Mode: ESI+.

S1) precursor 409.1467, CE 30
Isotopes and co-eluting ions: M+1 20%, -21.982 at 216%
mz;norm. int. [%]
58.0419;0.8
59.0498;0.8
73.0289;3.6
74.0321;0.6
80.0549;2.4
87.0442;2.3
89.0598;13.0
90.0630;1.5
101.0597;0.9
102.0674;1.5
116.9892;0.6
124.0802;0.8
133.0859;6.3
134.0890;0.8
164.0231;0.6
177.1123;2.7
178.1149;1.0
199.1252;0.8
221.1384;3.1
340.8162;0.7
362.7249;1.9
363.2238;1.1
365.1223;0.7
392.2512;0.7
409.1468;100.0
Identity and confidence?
C18H26NaO9+; most likely C18H26O9 as [M+Na]+. No structure assigned. This ion alone may not settle the call. RT 8.4 min.
Peak assignments: m/z 59.0498 C3H7O+ | m/z 73.0289 C3H5O2+ | m/z 87.0442 C4H7O2+ | m/z 89.0598 C4H9O2+ | m/z 101.0597 C5H9O2+ | m/z 177.1123 C8H17O4+ | m/z 221.1384 C10H21O5+ | m/z 409.1468 precursor

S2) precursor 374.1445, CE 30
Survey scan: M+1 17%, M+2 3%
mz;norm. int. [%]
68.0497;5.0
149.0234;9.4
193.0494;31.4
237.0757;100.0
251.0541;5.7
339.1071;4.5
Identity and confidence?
C16H24NO9+; most likely C16H20O9 as [M+NH4]+. No structure assigned. RT 8.3 min.
Peak assignments: m/z 149.0234 C8H5O3+ | m/z 193.0494 C10H9O4+ | m/z 237.0757 C12H13O5+ | m/z 339.1071 C16H19O8+ loss of H2O + NH3

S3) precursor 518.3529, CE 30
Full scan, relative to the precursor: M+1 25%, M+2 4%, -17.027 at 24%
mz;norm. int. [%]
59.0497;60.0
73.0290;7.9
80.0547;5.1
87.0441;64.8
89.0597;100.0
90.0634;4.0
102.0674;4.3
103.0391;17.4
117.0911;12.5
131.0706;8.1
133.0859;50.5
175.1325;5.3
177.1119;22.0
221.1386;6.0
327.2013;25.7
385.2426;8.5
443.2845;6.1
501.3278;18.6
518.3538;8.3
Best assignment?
C23H52NO11+; most likely C23H48O11 as [M+NH4]+. No structure assigned. Class: Organooxygen compounds. RT 8.4 min.
Peak assignments: m/z 59.0497 C3H7O+ | m/z 73.0290 C3H5O2+ | m/z 87.0441 C4H7O2+ | m/z 89.0597 C4H9O2+ | m/z 103.0391 C4H7O3+ | m/z 117.0911 C6H13O2+ | m/z 131.0706 C6H11O3+ | m/z 175.1325 C9H19O3+ | m/z 177.1119 C8H17O4+ | m/z 221.1386 C10H21O5+ | m/z 327.2013 C14H31O8+ | m/z 385.2426 C17H37O9+ | m/z 443.2845 C20H43O10+ loss of C3H9NO | m/z 501.3278 C23H49O11+ loss of NH3 | m/z 518.3538 precursor
Ranked candidates for C23H48O11 [M+NH4]+: CC(CO)OCC(C)OCC(C)OCCOCCOCCOCCOCCOCCOCCO (in silico), p=16% | none of these, p=84%

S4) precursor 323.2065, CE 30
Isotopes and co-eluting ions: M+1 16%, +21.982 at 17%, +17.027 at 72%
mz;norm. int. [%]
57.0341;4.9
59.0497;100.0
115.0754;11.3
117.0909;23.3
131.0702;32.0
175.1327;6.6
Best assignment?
C15H31O7+; most likely C15H30O7 as [M+H]+. No structure assigned. RT 8.9 min.
Peak assignments: m/z 57.0341 C3H5O+ | m/z 59.0497 C3H7O+ | m/z 115.0754 C6H11O2+ | m/z 117.0909 C6H13O2+ | m/z 131.0702 C6H11O3+ | m/z 175.1327 C9H19O3+
Ranked candidates for C15H30O7 [M+H]+: CC(O)COC(C)COC(C)COC(C)COC(C)C(=O)O (in silico), p=16% | CC(O)COC(C)COC(C)COC(C)COCCC(=O)O, p=3% | none of these, p=81%

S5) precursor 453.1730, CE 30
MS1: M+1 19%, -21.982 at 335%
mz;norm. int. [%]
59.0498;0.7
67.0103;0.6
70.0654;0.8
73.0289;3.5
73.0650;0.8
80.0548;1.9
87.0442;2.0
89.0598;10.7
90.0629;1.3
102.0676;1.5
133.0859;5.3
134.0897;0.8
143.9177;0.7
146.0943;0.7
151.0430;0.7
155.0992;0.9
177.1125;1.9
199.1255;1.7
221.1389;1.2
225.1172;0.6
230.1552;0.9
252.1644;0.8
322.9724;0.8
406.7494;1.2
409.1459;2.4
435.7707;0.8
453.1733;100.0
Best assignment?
C20H30NaO10+; most likely C20H30O10 as [M+Na]+. No structure assigned. Class: Benzene and substituted derivatives. This ion alone may not settle the call. RT 8.7 min.
Peak assignments: m/z 59.0498 C3H7O+ | m/z 73.0289 C3H5O2+ | m/z 73.0650 C4H9O+ | m/z 87.0442 C4H7O2+ | m/z 89.0598 C4H9O2+ | m/z 177.1125 C8H17O4+ | m/z 221.1389 C10H21O5+ | m/z 409.1459 C18H26NaO9+ loss of C2H4O | m/z 453.1733 precursor

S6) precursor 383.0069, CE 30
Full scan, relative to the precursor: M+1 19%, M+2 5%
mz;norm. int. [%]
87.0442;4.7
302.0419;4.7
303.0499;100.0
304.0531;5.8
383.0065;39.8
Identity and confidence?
C15H11O10S+; most likely C15H10O10S as [M+H]+. No structure assigned. Class: Flavonoids. RT 8.9 min.
Peak assignments: m/z 303.0499 C15H11O7+ loss of SO3 | m/z 383.0065 precursor
Ranked candidates for C15H10O10S [M+H]+: Quercetin 3-O-sulfate, O=c1c(OS(=O)(=O)O)c(-c2ccc(O)c(O)c2)oc2cc(O)cc(O)c12, p=43% | O=c1c(O)c(-c2ccc(OS(=O)(=O)O)c(O)c2)oc2cc(O)cc(O)c12, p=12% | quercetin 3'-sulfate, O=c1c(O)c(-c2ccc(O)c(OS(=O)(=O)O)c2)oc2cc(O)cc(O)c12, p=6% | Quercetin 7-O-sulfate, O=c1c(O)c(-c2ccc(O)c(O)c2)oc2cc(OS(=O)(=O)O)cc(O)c12, p=3% | none of these, p=36%

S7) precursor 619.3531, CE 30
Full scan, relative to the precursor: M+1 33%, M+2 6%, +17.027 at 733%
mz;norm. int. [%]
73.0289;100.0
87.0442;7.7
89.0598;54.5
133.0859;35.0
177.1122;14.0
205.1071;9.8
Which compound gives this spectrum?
C27H55O15+; most likely C27H54O15 as [M+H]+. No structure assigned. RT 8.1 min.
Peak assignments: m/z 73.0289 C3H5O2+ | m/z 87.0442 C4H7O2+ | m/z 89.0598 C4H9O2+ | m/z 177.1122 C8H17O4+ | m/z 205.1071 C9H17O5+
Ranked candidates for C27H54O15 [M+H]+: O=COCCOCCOCCOCCOCCOCCOCCOCCOCCOCCOCCOCCOCCO (in silico), p=15% | O=C(O)CCOCCOCCOCCOCCOCCOCCOCCOCCOCCOCCOCCOCCO, p=9% | none of these, p=76%

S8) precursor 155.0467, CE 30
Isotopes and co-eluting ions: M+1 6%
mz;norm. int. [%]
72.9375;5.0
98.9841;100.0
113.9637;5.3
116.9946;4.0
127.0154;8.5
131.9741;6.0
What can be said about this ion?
Ion formula C4H12O4P+; adduct and structure open. Possibly formed in the source. RT 8.5 min.
Peak assignments: m/z 98.9841 H4O4P+ loss of C4H8 | m/z 127.0154 C2H8O4P+ loss of C2H4

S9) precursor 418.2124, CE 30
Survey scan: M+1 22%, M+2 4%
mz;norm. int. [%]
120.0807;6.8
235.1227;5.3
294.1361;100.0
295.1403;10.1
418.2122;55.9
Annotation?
No confident match or formula. RT 9.0 min.

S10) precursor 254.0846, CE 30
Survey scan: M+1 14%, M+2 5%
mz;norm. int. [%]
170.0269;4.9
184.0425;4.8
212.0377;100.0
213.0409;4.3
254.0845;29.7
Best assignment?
Ion C12H16NO3S+; neutral C12H15NO3S, RDBE 6; structure open. RT 9.0 min.
Peak assignments: m/z 170.0269 C7H8NO2S+ loss of C5H8O | m/z 184.0425 C8H10NO2S+ loss of C4H6O | m/z 212.0377 C9H10NO3S+ loss of C3H6 | m/z 254.0845 precursor

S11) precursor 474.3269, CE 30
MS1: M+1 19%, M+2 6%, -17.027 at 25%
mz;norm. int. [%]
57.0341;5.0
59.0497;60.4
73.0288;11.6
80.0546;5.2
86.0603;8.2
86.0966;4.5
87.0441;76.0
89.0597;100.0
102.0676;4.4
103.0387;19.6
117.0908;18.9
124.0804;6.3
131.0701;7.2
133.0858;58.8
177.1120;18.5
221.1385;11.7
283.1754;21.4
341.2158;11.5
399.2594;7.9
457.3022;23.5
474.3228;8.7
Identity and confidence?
C21H48NO10+; most likely C21H44O10 as [M+NH4]+. No structure assigned. Class: Organooxygen compounds. RT 8.1 min.
Peak assignments: m/z 57.0341 C3H5O+ | m/z 59.0497 C3H7O+ | m/z 73.0288 C3H5O2+ | m/z 87.0441 C4H7O2+ | m/z 89.0597 C4H9O2+ | m/z 103.0387 C4H7O3+ | m/z 117.0908 C6H13O2+ | m/z 131.0701 C6H11O3+ | m/z 177.1120 C8H17O4+ | m/z 221.1385 C10H21O5+ | m/z 283.1754 C12H27O7+ | m/z 341.2158 C15H33O8+ | m/z 399.2594 C18H39O9+ loss of C3H9NO | m/z 457.3022 C21H45O10+ loss of NH3 | m/z 474.3228 precursor
Ranked candidates for C21H44O10 [M+NH4]+: CC(CO)OCC(C)OCC(C)OCCOCCOCCOCCOCCOCCO (in silico), p=12% | CC(O)COC(C)COC(C)COCCOCCOCCOCCOCCOCCO (in silico), p=4% | none of these, p=84%

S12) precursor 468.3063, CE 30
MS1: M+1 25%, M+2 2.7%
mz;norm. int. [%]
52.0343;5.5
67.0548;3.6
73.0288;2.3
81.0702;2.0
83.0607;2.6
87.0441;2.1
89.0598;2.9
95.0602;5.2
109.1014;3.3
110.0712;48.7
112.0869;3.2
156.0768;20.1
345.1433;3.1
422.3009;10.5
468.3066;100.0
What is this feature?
C24H42N3O6+; most likely C24H41N3O6 as [M+H]+. No structure assigned. RT 9.2 min.
Peak assignments: m/z 67.0548 C5H7+ | m/z 73.0288 C3H5O2+ | m/z 81.0702 C6H9+ | m/z 83.0607 C4H7N2+ | m/z 87.0441 C4H7O2+ | m/z 95.0602 C5H7N2+ | m/z 109.1014 C8H13+ | m/z 110.0712 C5H8N3+ | m/z 112.0869 C5H10N3+ | m/z 156.0768 C6H10N3O2+ | m/z 422.3009 C23H40N3O4+ loss of CH2O2 | m/z 468.3066 precursor

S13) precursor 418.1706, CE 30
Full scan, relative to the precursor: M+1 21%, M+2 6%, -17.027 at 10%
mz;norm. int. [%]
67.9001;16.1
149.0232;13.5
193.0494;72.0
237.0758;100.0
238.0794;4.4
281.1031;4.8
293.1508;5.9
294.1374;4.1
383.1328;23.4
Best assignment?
C18H28NO10+; most likely C18H24O10 as [M+NH4]+. No structure assigned. Class: Benzene and substituted derivatives. RT 8.5 min.
Peak assignments: m/z 149.0232 C8H5O3+ | m/z 193.0494 C10H9O4+ | m/z 237.0758 C12H13O5+ | m/z 383.1328 C18H23O9+ loss of H2O + NH3

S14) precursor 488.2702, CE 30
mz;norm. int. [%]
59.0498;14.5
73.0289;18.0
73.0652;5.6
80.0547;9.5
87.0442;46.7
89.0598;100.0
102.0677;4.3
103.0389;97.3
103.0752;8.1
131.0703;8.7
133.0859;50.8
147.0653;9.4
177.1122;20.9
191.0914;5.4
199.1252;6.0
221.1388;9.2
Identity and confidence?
C20H42NO12+; most likely C20H38O12 as [M+NH4]+. No structure assigned. RT 8.7 min.
Peak assignments: m/z 59.0498 C3H7O+ | m/z 73.0289 C3H5O2+ | m/z 73.0652 C4H9O+ | m/z 87.0442 C4H7O2+ | m/z 89.0598 C4H9O2+ | m/z 103.0389 C4H7O3+ | m/z 103.0752 C5H11O2+ | m/z 131.0703 C6H11O3+ | m/z 147.0653 C6H11O4+ | m/z 177.1122 C8H17O4+ | m/z 191.0914 C8H15O5+ | m/z 221.1388 C10H21O5+
Ranked candidates for C20H38O12 [M+NH4]+: COC(=O)CCOCCOCCOCCOCCOCCOCCOCCOCC(=O)O, p=14% | CC(=O)OCCOCCOCCOCCOCCOCCOCCOCCOCC(=O)O, p=14% | O=CCOCCOCCOCCOCCOCCOCCOCCOCCOCC(=O)O (in silico), p=3% | none of these, p=69%

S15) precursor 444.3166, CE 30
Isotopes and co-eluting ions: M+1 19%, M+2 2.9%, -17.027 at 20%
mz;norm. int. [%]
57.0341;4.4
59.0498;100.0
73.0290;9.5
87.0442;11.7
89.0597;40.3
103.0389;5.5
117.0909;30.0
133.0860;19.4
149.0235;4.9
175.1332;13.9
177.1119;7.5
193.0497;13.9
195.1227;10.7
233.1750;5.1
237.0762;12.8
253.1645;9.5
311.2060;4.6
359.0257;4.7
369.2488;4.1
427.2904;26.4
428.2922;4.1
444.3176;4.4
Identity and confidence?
C20H46NO9+; most likely C20H42O9 as [M+NH4]+. No structure assigned. RT 8.7 min.
Peak assignments: m/z 57.0341 C3H5O+ | m/z 59.0498 C3H7O+ | m/z 73.0290 C3H5O2+ | m/z 87.0442 C4H7O2+ | m/z 89.0597 C4H9O2+ | m/z 103.0389 C4H7O3+ | m/z 117.0909 C6H13O2+ | m/z 149.0235 C8H5O3+ | m/z 175.1332 C9H19O3+ | m/z 177.1119 C8H17O4+ | m/z 195.1227 C8H19O5+ | m/z 233.1750 C12H25O4+ | m/z 253.1645 C11H25O6+ | m/z 311.2060 C14H31O7+ | m/z 369.2488 C17H37O8+ loss of C3H9NO | m/z 427.2904 C20H43O9+ loss of NH3 | m/z 444.3176 precursor
Ranked candidates for C20H42O9 [M+NH4]+: CC(CO)OCC(C)OCC(C)OCC(C)OCCOCCOCCOCCO (in silico), p=17% | CC(O)COC(C)COC(C)COC(C)COCCOCCOCCOCCO (in silico), p=3% | none of these, p=80%

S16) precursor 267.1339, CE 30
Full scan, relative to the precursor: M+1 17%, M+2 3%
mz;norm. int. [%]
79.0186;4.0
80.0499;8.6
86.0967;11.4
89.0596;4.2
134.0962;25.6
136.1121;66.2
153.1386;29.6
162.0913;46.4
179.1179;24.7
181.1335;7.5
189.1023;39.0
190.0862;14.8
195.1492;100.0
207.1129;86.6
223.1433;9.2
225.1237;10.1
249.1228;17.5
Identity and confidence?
C13H19N2O4+; most likely C13H18N2O4 as [M+H]+. No structure assigned. RT 8.1 min.
Peak assignments: m/z 79.0186 C5H3O+ | m/z 80.0499 C5H6N+ | m/z 86.0967 C5H12N+ | m/z 89.0596 C4H9O2+ | m/z 134.0962 C9H12N+ | m/z 136.1121 C9H14N+ | m/z 153.1386 C9H17N2+ | m/z 162.0913 C10H12NO+ | m/z 179.1179 C10H15N2O+ loss of C3H4O3 | m/z 181.1335 C10H17N2O+ loss of C3H2O3 | m/z 189.1023 C11H13N2O+ loss of C2H6O3 | m/z 190.0862 C11H12NO2+ loss of C2H7NO2 | m/z 195.1492 C11H19N2O+ loss of C2O3 | m/z 207.1129 C11H15N2O2+ loss of C2H4O2 | m/z 223.1433 C12H19N2O2+ loss of CO2 | m/z 225.1237 C11H17N2O3+ loss of C2H2O | m/z 249.1228 C13H17N2O3+ loss of H2O
Ranked candidates for C13H18N2O4 [M+H]+: CC(=O)NCCCCCn1c(C=O)ccc1C(=O)O (in silico), p=13% | CC(=O)NCCCCC1=C(C(=O)O)N2C(=O)CC2C1, p=4% | CC(=O)NCCCCCn1cccc1C(=O)C(=O)O (in silico), p=3% | none of these, p=80%

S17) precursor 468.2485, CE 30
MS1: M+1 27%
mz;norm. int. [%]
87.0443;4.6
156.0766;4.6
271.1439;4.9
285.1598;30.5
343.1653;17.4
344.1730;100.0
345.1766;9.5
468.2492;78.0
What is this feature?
No confident match or formula. RT 8.6 min.

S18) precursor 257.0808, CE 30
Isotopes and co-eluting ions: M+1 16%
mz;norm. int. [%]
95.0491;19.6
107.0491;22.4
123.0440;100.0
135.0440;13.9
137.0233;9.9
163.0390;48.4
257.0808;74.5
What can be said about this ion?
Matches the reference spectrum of Dihydrodaidzein. Formula C15H12O4, ion [M+H]+, structure O=C1c2ccc(O)cc2OCC1c1ccc(O)cc1. RT 9.3 min.
Peak assignments: m/z 95.0491 C6H7O+ | m/z 107.0491 C7H7O+ | m/z 123.0440 C7H7O2+ | m/z 135.0440 C8H7O2+ | m/z 137.0233 C7H5O3+ | m/z 163.0390 C9H7O3+ loss of C6H6O | m/z 257.0808 precursor

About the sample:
Mass spectrometer: Thermo Scientific Q Exactive Plus
